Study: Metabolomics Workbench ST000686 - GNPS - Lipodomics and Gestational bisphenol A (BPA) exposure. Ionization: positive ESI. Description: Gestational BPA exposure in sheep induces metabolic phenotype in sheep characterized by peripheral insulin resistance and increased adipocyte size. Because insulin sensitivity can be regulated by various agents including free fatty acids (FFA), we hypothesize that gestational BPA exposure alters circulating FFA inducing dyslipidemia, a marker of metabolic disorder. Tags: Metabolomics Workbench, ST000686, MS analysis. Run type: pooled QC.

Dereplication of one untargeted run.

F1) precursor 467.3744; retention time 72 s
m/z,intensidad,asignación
291.2337,197,C19H31O2+
389.3387,194,
395.3300,188,C28H43O+
403.3553,242,C27H47O2+
407.3513,153,C26H47O3+
413.3415,207,C28H45O2+
431.3517,555,C28H47O3+
435.2941,154,
449.3613,590,C28H49O4+
467.3728,999,C28H51O5+ (precursor)
ID: Tentative composition C28H51O5+. (p = 0.77)

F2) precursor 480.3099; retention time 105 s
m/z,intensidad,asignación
308.2978,52,
339.2904,999,C21H39O3+
419.2566,34,
462.3039,107,
480.3111,751,C23H47NO7P+ (precursor)
ID: Level 3: LPE 18:1 | C23H46NO7P | [M+H]+. The chain is known only by its carbons and double bonds.

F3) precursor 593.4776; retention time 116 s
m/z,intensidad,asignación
279.2332,100,C18H31O2+
435.3497,60,C27H47O4+
463.3372,57,
533.3474,174,
535.2750,59,
539.4470,85,C36H59O3+
557.4578,247,C36H61O4+
558.4586,133,
575.4703,602,C36H63O5+
593.4800,999,C36H65O6+ (precursor)
ID: Composition C36H65O6+; not identified further. (p = 0.96)

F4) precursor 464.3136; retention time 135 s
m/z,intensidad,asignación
173.0195,21,
292.2995,214,C20H38N+
310.3111,112,C20H40NO+
383.3298,40,
390.2794,47,C20H41NO4P+
429.3350,27,
443.3316,34,
446.3033,122,C23H45NO5P+
446.4174,18,
464.3145,999,C23H47NO6P+ (precursor)
ID: Lipid LPE O-18:2 (C23H46NO6P, [M+H]+); chains and positions are not fixed. (p = 0.91)

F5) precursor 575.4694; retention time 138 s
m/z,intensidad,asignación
279.2318,36,C18H31O2+
389.3433,33,C26H45O2+
447.3565,28,
461.3600,29,C29H49O4+
463.3445,38,C28H47O5+
515.3461,50,
521.4387,23,C36H57O2+
539.4473,60,C36H59O3+
557.4603,232,C36H61O4+
575.4664,999,C36H63O5+ (precursor)
ID: Tentative composition C36H63O5+. (p = 0.56)

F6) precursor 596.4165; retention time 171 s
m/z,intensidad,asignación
137.0597,335,C8H9O2+
403.3577,999,C27H47O2+
427.3552,98,C29H47O2+
468.3624,102,C31H48O3+•
543.3745,226,C29H53NO8+•
543.4688,159,
560.4760,129,
561.4908,616,
578.4886,246,
579.5058,155,
ID: Composition C33H58NO8+; not identified further. (p = 0.99)

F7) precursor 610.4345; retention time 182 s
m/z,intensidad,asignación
141.0180,26,
151.0750,410,C9H11O2+
175.0750,42,C11H11O2+
417.3747,884,C28H49O2+
434.3711,22,
441.3749,68,C30H49O2+
482.3781,120,C32H50O3+•
557.3864,261,C34H53O6+
593.4023,57,C34H57O8+
610.4327,999,C34H60NO8+ (precursor)
ID: C34H60NO8+; most likely C34H56O8 as [M+NH4]+. No structure assigned. Class: Prenol lipids. (p = 1.00).
Ranked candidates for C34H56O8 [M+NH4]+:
- 19% Cc1c(OC2OC(C(=O)O)C(O)C(O)C2O)cc2c(c1C)OC(C)(CCCC(C)CCCC(C)CCCC(C)C)CC2 (in silico)
- 81% something else

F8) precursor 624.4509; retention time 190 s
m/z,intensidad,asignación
165.0901,429,C10H13O2+
431.3894,999,C29H51O2+
607.4223,125,C35H59O8+
624.4515,544,C35H62NO8+ (precursor)
ID: C35H62NO8+; most likely C35H58O8 as [M+NH4]+. No structure assigned. Class: Prenol lipids. (p = 1.00).
Ranked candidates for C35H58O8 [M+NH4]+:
- 23% Cc1c(C)c2c(c(C)c1OC1OC(C(=O)O)C(O)C(O)C1O)CCC(C)(CCCC(C)CCCC(C)CCCC(C)C)O2 (in silico)
- 77% something else

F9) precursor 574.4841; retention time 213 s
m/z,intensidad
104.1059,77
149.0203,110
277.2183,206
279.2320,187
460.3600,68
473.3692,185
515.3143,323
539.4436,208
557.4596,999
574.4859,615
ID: Unassigned.

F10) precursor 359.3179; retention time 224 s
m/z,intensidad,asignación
57.0755,39,
83.0859,33,
249.2601,30,
267.2670,325,C18H35O+
285.2789,82,C18H37O2+
301.1418,37,
303.2897,30,
341.3061,999,C21H41O3+
342.0982,39,
359.3166,203,C21H43O4+ (precursor)
ID: Composition C21H43O4+; not identified further. (p = 1.00)

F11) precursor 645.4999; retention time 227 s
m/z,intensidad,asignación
124.9978,15,
184.0731,552,C5H15NO4P+
627.4907,14,
645.4992,999,C35H70N2O6P+ (precursor)
ID: Fragments are those of a sphingomyelin. Mass fits SM 30:2;O2, C35H69N2O6P, as [M+H]+.

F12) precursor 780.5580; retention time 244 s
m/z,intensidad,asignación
184.0726,196,C5H15NO4P+
344.0884,8,C14H19NO7P+
597.4913,18,
721.4819,16,C41H70O8P+
780.5568,999,C44H79NO8P+ (precursor)
ID: C44H79NO8P+; most likely C44H78NO8P as [M+H]+. No structure assigned. Class: Glycerophospholipids. (p = 0.95)

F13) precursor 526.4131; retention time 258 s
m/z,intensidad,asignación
88.1118,27,
133.0644,104,C9H9O+
177.0908,826,C11H13O2+
327.1808,228,C17H27O6+
491.4486,29,
508.4029,17,
509.4080,32,
526.4124,999,C30H56NO6+ (precursor)
ID: C30H56NO6+ fits the precursor and fragments; [M+H]+ of C30H55NO6. Structure not assigned.

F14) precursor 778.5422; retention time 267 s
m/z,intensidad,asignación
184.0722,201,C9H12O4+•
185.0741,7,
186.0772,10,
486.4326,14,C32H56NO2+
595.4747,17,C39H63O4+
680.5455,15,
719.4609,16,C41H68O8P+
758.5784,9,
760.5706,133,
778.5411,999,C44H77NO8P+ (precursor)
ID: Composition C44H77NO8P+; not identified further. Class: Glycerophospholipids. (p = 1.00)

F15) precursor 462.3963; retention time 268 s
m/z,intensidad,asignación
151.0747,87,C9H11O2+
165.0904,82,C10H13O2+
166.0862,112,C9H12NO2+
177.0893,43,
191.1037,31,
203.1056,100,C13H15O2+
427.2645,37,
427.3574,116,C29H47O2+
444.3852,999,C29H50NO2+
462.3936,561,C29H52NO3+ (precursor)
ID: Tentative composition C29H52NO3+. (p = 0.67)

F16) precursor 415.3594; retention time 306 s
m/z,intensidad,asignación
119.0859,458,C9H11+
151.0753,563,C9H11O2+
177.0894,365,
191.1066,219,C12H15O2+
205.1211,195,
303.1523,150,
355.1112,174,
366.3503,94,
398.3628,98,
415.3575,999,C28H47O2+ (precursor)
ID: Composition C28H47O2+; not identified further. (p = 0.98).
Ranked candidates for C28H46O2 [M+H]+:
- 15% CC(C)=CCCC(C)CCCC(C)CCCC1(C)CCc2cc(O)c(C)c(C)c2O1
- 8% CC(=CCCC(C)CCCC1(C)CCc2c(C)c(O)cc(C)c2O1)CCCC(C)C
- 7% CC(=CCC1=CC(=O)C(C)=C(C)C1=O)CCCC(C)CCCC(C)CCCC(C)C
- 70% something else

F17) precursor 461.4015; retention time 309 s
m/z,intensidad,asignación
137.0964,35,C9H13O+
149.0944,39,
165.0912,40,C10H13O2+
177.0911,145,C11H13O2+
205.1595,39,C14H21O+
387.3639,69,C27H47O+
401.3784,93,C28H49O+
429.3739,406,C29H49O2+
443.3882,38,C30H51O2+
461.3991,999,C30H53O3+ (precursor)
ID: C30H53O3+; most likely C30H52O3 as [M+H]+. No structure assigned. (p = 0.90).
Ranked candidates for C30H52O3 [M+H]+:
- 23% COC12OC(C)(CCCC(C)CCCC(C)CCCC(C)C)CCC1=C(C)C(=O)C(C)=C2C
- 11% COCc1c(C)c(C)c(O)c2c1OC(C)(CCCC(C)CCCC(C)CCCC(C)C)CC2
- 6% COCc1c(C)c2c(c(C)c1O)CCC(C)(CCCC(C)CCCC(C)CCCC(C)C)O2
- 6% COC1Cc2c(C)c(O)c(C)c(C)c2OC1(C)CCCC(C)CCCC(C)CCCC(C)C
- 6% COC(C)(CCCC(C)CCCC(C)CCCC(C)C)CCC1=C(C)C(=O)C(C)=C(C)C1=O
- 48% something else

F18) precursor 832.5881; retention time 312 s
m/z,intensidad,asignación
184.0729,109,C5H15NO4P+
649.5176,56,
697.5309,7,C44H74O4P+
772.4697,5,
773.5085,124,C45H74O8P+
814.5678,16,
832.5854,999,C48H83NO8P+ (precursor)
ID: C48H83NO8P+; most likely C48H82NO8P as [M+H]+. No structure assigned. Class: Glycerophospholipids. (p = 0.92)

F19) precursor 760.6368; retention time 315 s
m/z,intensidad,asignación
86.0991,109,
184.0741,466,C5H15NO4P+
185.0766,30,
198.0889,62,C6H17NO4P+
601.5233,41,
689.5765,34,C42H78N2O3P+
697.5325,105,
700.5381,33,
742.5344,24,
760.6324,999,C42H87N3O6P+ (precursor)
ID: Composition C42H87N3O6P+; not identified further. (p = 0.95)

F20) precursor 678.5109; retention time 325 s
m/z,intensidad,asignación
184.0729,483,C5H15NO4P+
185.0764,14,
678.5087,999,C36H73NO8P+ (precursor)
ID: Fragments are those of a phosphatidylcholine. Mass fits PC 28:0, C36H72NO8P, as [M+H]+. Only the total of carbons and double bonds is known.

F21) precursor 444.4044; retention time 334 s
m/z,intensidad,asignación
71.0866,30,
139.1115,180,C9H15O+
149.0228,249,
157.1201,49,
185.1162,999,C10H17O3+
203.1286,229,C10H19O4+
297.2422,54,
315.2527,133,C18H35O4+
377.3420,115,C25H45O2+
427.3767,597,C26H51O4+
ID: C26H54NO4+; most likely C26H50O4 as [M+NH4]+. No structure assigned. (p = 0.97).
Ranked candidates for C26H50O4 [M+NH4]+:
- 30% Dioctyl sebacate, CCCCCCCCOC(=O)CCCCCCCCC(=O)OCCCCCCCC
- 9% bis (2ethylhexyl) sebacate, CCCCC(CC)COC(=O)CCCCCCCCC(=O)OCC(CC)CCCC
- 7% bis(6-methylheptyl) decanedioate, CC(C)CCCCCOC(=O)CCCCCCCCC(=O)OCCCCCC(C)C
- 54% something else

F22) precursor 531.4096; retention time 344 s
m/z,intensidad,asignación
57.0719,19,
71.0869,22,
73.0295,20,
105.0012,123,C3H5O2S+
123.0117,28,C3H7O3S+
273.1890,71,C15H29O2S+
291.2000,61,C15H31O3S+
345.2101,159,C18H33O4S+
513.3970,21,C30H57O4S+
531.4101,999,C30H59O5S+ (precursor)
ID: C30H59O5S+; most likely C30H58O5S as [M+H]+. No structure assigned. Class: Carboxylic acids and derivatives. (p = 0.93).
Ranked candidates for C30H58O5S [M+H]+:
- 14% CCCCCCCCCCCCOC(=O)CCSCCC(=O)OCCCCCCCCCCCCO (in silico)
- 13% Didodecyl 3,3'-sulphinylbispropionate, CCCCCCCCCCCCOC(=O)CC[S+]([O-])CCC(=O)OCCCCCCCCCCCC
- 8% CCCCCCCCCCCCOC(=O)CCSCCC(=O)OCCCCCCC(O)CCCCC
- 65% something else

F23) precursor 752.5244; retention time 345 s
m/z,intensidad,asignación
146.9818,28,C2H5NaO4P+
465.2397,5,
547.4739,41,C35H63O4+
569.4558,158,
693.4490,195,C37H67NaO8P+
750.1041,6,
752.5228,999,C40H76NNaO8P+ (precursor)
ID: C40H76NNaO8P+; most likely C40H76NO8P as [M+Na]+. No structure assigned. (p = 0.96)

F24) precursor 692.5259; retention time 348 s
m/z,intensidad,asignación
124.9991,12,
184.0731,534,C5H15NO4P+
185.0759,41,
186.0789,11,
413.2644,15,
414.2693,25,
692.5248,999,C37H75NO8P+ (precursor)
ID: Fragments are those of a phosphatidylcholine. Mass fits PC 29:0, C37H74NO8P, as [M+H]+.

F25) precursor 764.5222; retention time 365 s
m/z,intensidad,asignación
184.0731,150,C5H15NO4P+
337.2737,67,C21H37O3+
339.2884,21,
579.5388,33,
621.4888,27,
623.5052,999,C41H67O4+
706.5405,32,
725.5620,23,
ID: Composition C43H75NO8P+; not identified further. Class: Glycerophospholipids. (p = 0.99)

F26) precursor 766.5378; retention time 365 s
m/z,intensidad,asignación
146.9807,20,
184.0719,12,
465.2405,5,
561.4897,32,C36H65O4+
583.4714,126,
625.5132,23,C39H70NaO4+
707.4640,144,C38H69NaO8P+
728.5192,6,
766.5379,999,C41H78NNaO8P+ (precursor)
ID: Composition C41H78NNaO8P+; not identified further. Class: Glycerophospholipids. (p = 0.98)

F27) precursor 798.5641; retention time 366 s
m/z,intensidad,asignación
146.9812,8,C2H5NaO4P+
184.0729,40,
467.2552,8,C23H41NaO6P+
593.5181,16,
615.4941,114,
739.4881,111,C39H73NaO9P+
768.5207,11,
780.5491,18,C42H80NNaO8P+
780.5899,7,
798.5656,999,C42H82NNaO9P+ (precursor)
ID: Level 4: C42H82NO9P | [M+Na]+.

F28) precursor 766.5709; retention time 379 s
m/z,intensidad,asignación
124.9987,6,
184.0727,290,C5H15NO4P+
579.5370,15,C37H71O4+
580.5391,19,
581.5422,85,
623.5040,19,
624.5083,23,
625.5117,201,
758.5703,20,
766.5748,999,C44H81NO7P+ (precursor)
ID: Composition C44H81NO7P+; not identified further. Class: Glycerophospholipids. (p = 0.99)

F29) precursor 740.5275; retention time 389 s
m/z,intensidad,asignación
313.2743,114,C19H37O3+
599.5054,999,C39H67O4+
740.5256,724,C41H75NO8P+ (precursor)
ID: Composition C41H75NO8P+; not identified further. (p = 1.00)

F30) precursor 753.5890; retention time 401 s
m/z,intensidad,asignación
570.5233,197,
612.5334,13,
694.5162,328,C38H74NNaO6P+
753.5899,999,C41H83N2NaO6P+ (precursor)
ID: Lipid SM 36:1;O2 (C41H83N2O6P, [M+Na]+); chains and positions are not fixed. (p = 0.95)
